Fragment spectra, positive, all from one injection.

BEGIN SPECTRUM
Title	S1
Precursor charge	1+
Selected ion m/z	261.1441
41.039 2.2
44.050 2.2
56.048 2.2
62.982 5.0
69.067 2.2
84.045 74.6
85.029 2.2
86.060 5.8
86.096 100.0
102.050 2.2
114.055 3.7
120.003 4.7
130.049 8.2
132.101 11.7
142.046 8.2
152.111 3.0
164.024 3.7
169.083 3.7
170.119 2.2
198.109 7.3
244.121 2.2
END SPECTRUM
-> C11H20N2O5, [M+H]+: gamma-Glutamylleucine or an isomer (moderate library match). CC(C)CC(N=C(O)CCC(N)C(=O)O)C(=O)O. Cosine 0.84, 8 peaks. Elutes at 5.9 min.
Peak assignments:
- 84.045: C4H6NO+
- 86.096: C5H12N+
- 130.049: C5H8NO3+
- 132.101: C6H14NO2+

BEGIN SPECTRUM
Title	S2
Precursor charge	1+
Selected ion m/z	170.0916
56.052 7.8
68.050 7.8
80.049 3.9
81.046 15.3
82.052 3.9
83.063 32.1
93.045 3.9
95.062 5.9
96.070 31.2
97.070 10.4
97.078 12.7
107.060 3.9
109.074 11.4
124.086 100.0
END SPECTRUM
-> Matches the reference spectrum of 1-Methyl-L-histidine. Formula C7H11N3O2, ion [M+H]+, structure Cn1cnc(CC(N)C(=O)O)c1. Ambiguous: 3-methylhistidine (Cn1cncc1CC(N)C(=O)O) fits too. Elutes at 6.0 min.
Peak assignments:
- 68.050: C4H6N+
- 80.049: C5H6N+ (C2H6N2O2 lost)
- 81.046: C4H5N2+ (C3H7NO2 lost)
- 93.045: C5H5N2+ (C2H7NO2 lost)
- 107.060: C6H7N2+ (CH5NO2 lost)
- 109.074: C6H9N2+ (CH3NO2 lost)
- 124.086: C6H10N3+ (CH2O2 lost)

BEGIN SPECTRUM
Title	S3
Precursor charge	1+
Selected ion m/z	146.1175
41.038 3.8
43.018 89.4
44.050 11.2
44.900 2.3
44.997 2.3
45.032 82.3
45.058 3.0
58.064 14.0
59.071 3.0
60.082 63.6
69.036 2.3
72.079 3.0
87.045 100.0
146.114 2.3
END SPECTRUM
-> C7H15NO2, seen as [M+H]+. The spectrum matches Deoxycarnitine, O=C([O-])CCC[N+](C)(C)C (MSI level 2). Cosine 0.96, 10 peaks. Elutes at 6.0 min.
Peak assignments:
- 41.038: C3H5+
- 43.018: C2H3O+
- 44.050: C2H6N+
- 45.032: C2H5O+
- 58.064: C3H8N+ dimethyliminium
- 60.082: C3H10N+ protonated trimethylamine
- 87.045: C4H7O2+ (C3H9N lost)

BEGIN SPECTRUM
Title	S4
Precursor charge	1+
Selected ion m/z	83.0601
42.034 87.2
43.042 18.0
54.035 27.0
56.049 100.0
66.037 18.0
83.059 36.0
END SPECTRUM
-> Ion formula C4H7N2+; adduct and structure open. May be an in-source fragment. Estimated probability 0.98. Elutes at 5.8 min.
Peak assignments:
- 42.034: C2H4N+ (C2H3N lost)
- 54.035: C3H4N+ (CH3N lost)
- 56.049: C3H6N+ (HCN lost)
- 83.059: precursor

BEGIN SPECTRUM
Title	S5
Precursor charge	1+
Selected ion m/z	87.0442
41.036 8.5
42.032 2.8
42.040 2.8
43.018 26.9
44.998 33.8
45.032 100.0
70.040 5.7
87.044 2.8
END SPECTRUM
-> Likely formula C4H6O2 ([M+H]+, ion C4H7O2+). Estimated probability 0.99. Elutes at 6.0 min.
Candidates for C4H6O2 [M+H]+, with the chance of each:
- beta-Butyrolactone, CC1CC(=O)O1 22%
- Crotonic acid, CC=CC(=O)O 7%
- CC(=O)C(C)=O 3%
- Vinyl acetate, C=COC(C)=O 3%
- not listed 65%
Peak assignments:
- 43.018: C2H3O+ (C2H4O lost)
- 44.998: CHO2+ (C3H6 lost)
- 45.032: C2H5O+ (C2H2O lost)
- 87.044: precursor

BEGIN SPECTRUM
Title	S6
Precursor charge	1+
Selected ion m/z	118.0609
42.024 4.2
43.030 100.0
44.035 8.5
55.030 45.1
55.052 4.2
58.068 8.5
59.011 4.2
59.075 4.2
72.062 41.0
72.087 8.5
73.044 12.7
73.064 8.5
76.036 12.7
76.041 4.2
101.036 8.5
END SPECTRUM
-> Likely formula C3H7N3O2 ([M+H]+, ion C3H8N3O2+). Class: Carboxylic acids and derivatives. Estimated probability 0.98. Elutes at 5.7 min.
Peak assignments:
- 55.030: C2H3N2+ (CH5NO2 lost)

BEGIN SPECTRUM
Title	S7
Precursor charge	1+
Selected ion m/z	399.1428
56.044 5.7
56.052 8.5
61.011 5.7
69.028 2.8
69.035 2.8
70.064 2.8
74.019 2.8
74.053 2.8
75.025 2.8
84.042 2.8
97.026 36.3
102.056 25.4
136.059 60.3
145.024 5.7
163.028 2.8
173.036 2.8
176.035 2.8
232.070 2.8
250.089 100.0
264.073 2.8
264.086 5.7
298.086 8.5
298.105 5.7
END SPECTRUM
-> [M]+, C15H23N6O5S, C[S+](CCC(N)C(=O)O)CC1OC(n2cnc3c(N)ncnc32)C(O)C1O, S-adenosyl-L-methionine [level 2]. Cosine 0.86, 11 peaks. Elutes at 5.9 min.
Peak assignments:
- 61.011: C2H5S+
- 69.035: C4H5O+
- 75.025: C3H7S+
- 102.056: C4H8NO2+ (*CCC(N)C(=O)O)
- 136.059: C4H10NO4+

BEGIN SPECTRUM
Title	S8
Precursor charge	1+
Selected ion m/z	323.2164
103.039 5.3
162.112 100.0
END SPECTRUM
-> Ion formula C14H31N2O6+; adduct and structure open. Estimated probability 1.00. Elutes at 5.7 min.
Peak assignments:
- 103.039: C4H7O3+
- 162.112: C7H16NO3+

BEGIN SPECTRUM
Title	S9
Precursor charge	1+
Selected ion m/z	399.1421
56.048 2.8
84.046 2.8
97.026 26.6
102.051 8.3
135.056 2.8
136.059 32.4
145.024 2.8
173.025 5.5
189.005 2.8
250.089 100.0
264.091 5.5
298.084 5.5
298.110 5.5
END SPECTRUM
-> Ion formula C15H23N6O5S+; adduct and structure open. Class: 5'-deoxyribonucleosides. Estimated probability 1.00. Elutes at 5.8 min.
Peak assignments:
- 136.059: C4H10NO4+
- 173.025: C7H9O3S+
- 298.084: C12H16N3O4S+

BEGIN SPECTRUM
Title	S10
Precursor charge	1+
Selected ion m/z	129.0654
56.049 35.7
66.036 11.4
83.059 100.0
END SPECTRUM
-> Ion formula C5H9N2O2+; adduct and structure open. Estimated probability 1.00. Elutes at 5.7 min.
Peak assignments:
- 56.049: C3H6N+ (C2H3NO2 lost)
- 83.059: C4H7N2+ (CH2O2 lost)

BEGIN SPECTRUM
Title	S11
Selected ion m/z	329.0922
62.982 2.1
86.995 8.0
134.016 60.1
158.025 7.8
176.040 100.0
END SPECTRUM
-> No confident match or formula. Elutes at 5.6 min.

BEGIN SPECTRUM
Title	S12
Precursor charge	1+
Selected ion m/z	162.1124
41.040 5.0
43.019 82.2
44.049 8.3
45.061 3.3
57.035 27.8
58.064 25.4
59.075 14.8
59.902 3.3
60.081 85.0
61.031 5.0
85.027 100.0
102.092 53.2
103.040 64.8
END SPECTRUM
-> Ion formula C7H16NO3+; adduct and structure open. Estimated probability 1.00. Elutes at 5.7 min.
Peak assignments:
- 41.040: C3H5+
- 44.049: C2H6N+
- 57.035: C3H5O+
- 58.064: C3H8N+
- 60.081: C3H10N+
- 85.027: C4H5O2+ (C3H11NO lost)
- 102.092: C5H12NO+ (C2H4O2 lost)
- 103.040: C4H7O3+ (C3H9N lost)

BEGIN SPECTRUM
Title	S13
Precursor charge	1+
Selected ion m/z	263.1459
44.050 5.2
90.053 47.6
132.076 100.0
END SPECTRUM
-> Ion formula C8H19N6O4+; adduct and structure open. Estimated probability 0.99. Elutes at 5.6 min.
Peak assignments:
- 44.050: C2H6N+
- 132.076: C4H10N3O2+

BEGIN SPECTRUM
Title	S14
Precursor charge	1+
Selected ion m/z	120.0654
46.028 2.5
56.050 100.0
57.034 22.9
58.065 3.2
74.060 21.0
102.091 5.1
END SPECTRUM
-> Putatively threonine (C4H9NO3, [M+H]+): C(=O)(O)C(N)C(C)O. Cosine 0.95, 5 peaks. Elutes at 5.7 min.
Peak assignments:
- 46.028: CH4NO+ (C3H6O2 lost)
- 56.050: C3H6N+ (CH2O2 + H2O lost)
- 57.034: C3H5O+ (CH5NO2 lost)
- 58.065: C3H8N+ (CH2O3 lost)
- 74.060: C3H8NO+ (CH2O2 lost)

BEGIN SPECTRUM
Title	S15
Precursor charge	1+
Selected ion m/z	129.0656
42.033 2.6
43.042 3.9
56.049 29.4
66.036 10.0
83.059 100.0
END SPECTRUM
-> Ion formula C5H9N2O2+; adduct and structure open. Estimated probability 1.00. Elutes at 5.9 min.
Candidates, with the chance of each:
- Glutamine, NC(=O)CCC(N)C(=O)O as [M+H-H2O]+ 30%
- 2-Amino-4-cyanobutanoic acid, N#CCCC(N)C(=O)O as [M+H]+ 17%
- 5-amino-3,4-dihydro-2H-pyrrole-2-carboxylic acid, NC1=NC(C(=O)O)CC1 as [M+H]+ 6%
- not listed 47%
Peak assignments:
- 56.049: C3H6N+ (C2H3NO2 lost)
- 83.059: C4H7N2+ (CH2O2 lost)

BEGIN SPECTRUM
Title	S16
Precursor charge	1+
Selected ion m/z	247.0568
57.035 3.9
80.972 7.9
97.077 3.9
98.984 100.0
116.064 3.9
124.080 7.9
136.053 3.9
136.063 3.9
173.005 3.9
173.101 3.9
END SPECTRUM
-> Ion formula C6H16O8P+; adduct and structure open. Estimated probability 0.97. Elutes at 5.9 min.
Candidates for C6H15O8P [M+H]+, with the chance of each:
- glycero-3-phospho-(1'-glycerol), O=P(O)(OCC(O)CO)OCC(O)CO 22%
- O=P(O)(OCC(O)CO)OC(CO)CO 5%
- not listed 73%
Peak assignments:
- 80.972: H2O3P+
- 98.984: H4O4P+

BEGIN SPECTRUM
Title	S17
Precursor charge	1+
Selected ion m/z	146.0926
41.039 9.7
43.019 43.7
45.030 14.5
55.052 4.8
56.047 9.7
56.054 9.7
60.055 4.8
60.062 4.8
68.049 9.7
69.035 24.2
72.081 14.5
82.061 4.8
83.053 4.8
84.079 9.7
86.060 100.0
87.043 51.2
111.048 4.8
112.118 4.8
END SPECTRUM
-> Likely formula C5H11N3O2 ([M+H]+, ion C5H12N3O2+). Estimated probability 0.94. Elutes at 5.7 min.
Candidates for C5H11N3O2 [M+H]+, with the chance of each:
- 4-guanidinobutanoic acid, NC(N)=NCCCC(=O)O 32%
- 4-(hydrazinylmethylideneamino)butanoic acid, NN=CNCCCC(=O)O 6%
- not listed 62%
Peak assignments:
- 41.039: C3H5+
- 68.049: C4H6N+ (CH6N2O2 lost)
- 69.035: C4H5O+ (CH7N3O lost)
- 72.081: C4H10N+ (CH2N2O2 lost)
- 86.060: C4H8NO+ (CH4N2O lost)

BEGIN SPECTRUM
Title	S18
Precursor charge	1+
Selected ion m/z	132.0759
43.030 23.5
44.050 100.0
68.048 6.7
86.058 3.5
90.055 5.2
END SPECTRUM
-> Ion formula C4H10N3O2+; adduct and structure open. Estimated probability 0.99. Elutes at 5.6 min.
Peak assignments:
- 44.050: C2H6N+ (C2H4N2O2 lost)
- 90.055: C3H8NO2+ (CH2N2 lost)

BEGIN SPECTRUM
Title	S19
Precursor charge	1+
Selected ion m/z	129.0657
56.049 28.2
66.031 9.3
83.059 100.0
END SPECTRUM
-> Ion formula C5H9N2O2+; adduct and structure open. Estimated probability 1.00. Elutes at 5.8 min.
Candidates, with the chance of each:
- Glutamine, NC(=O)CCC(N)C(=O)O as [M+H-H2O]+ 30%
- 2-Amino-4-cyanobutanoic acid, N#CCCC(N)C(=O)O as [M+H]+ 17%
- 5-amino-3,4-dihydro-2H-pyrrole-2-carboxylic acid, NC1=NC(C(=O)O)CC1 as [M+H]+ 6%
- not listed 47%
Peak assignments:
- 56.049: C3H6N+ (C2H3NO2 lost)
- 83.059: C4H7N2+ (CH2O2 lost)

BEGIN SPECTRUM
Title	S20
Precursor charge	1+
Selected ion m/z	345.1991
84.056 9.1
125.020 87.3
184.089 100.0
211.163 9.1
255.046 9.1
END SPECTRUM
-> Ion formula C14H30N2NaO6+; adduct and structure open. Another ion of the same compound would help confirm this. Estimated probability 0.98. Elutes at 5.8 min.

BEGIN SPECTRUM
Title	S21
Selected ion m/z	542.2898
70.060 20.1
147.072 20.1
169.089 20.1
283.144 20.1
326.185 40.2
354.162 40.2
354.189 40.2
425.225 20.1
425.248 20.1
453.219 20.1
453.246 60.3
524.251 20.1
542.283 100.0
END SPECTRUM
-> Not annotated. Elutes at 6.0 min.

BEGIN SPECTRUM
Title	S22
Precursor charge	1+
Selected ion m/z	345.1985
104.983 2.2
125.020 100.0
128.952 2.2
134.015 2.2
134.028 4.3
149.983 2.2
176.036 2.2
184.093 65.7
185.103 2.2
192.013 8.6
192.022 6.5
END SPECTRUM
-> Ion formula C14H30N2NaO6+; adduct and structure open. Another ion of the same compound would help confirm this. Estimated probability 0.98. Elutes at 5.7 min.
Peak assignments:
- 184.093: C7H15NNaO3+

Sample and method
Source: Homo sapiens
Acquired on: ABI Sciex 6600 TripleTOF
Sample: genotype: wild type; material: Cultured cells; strain: PLC/PRF/5 (PLC) hepatocellular carcinoma cell line; chromatography: HILIC; ACQUITY UPLC BEH Amide (100 x 2.1mm,1.7um)
Project: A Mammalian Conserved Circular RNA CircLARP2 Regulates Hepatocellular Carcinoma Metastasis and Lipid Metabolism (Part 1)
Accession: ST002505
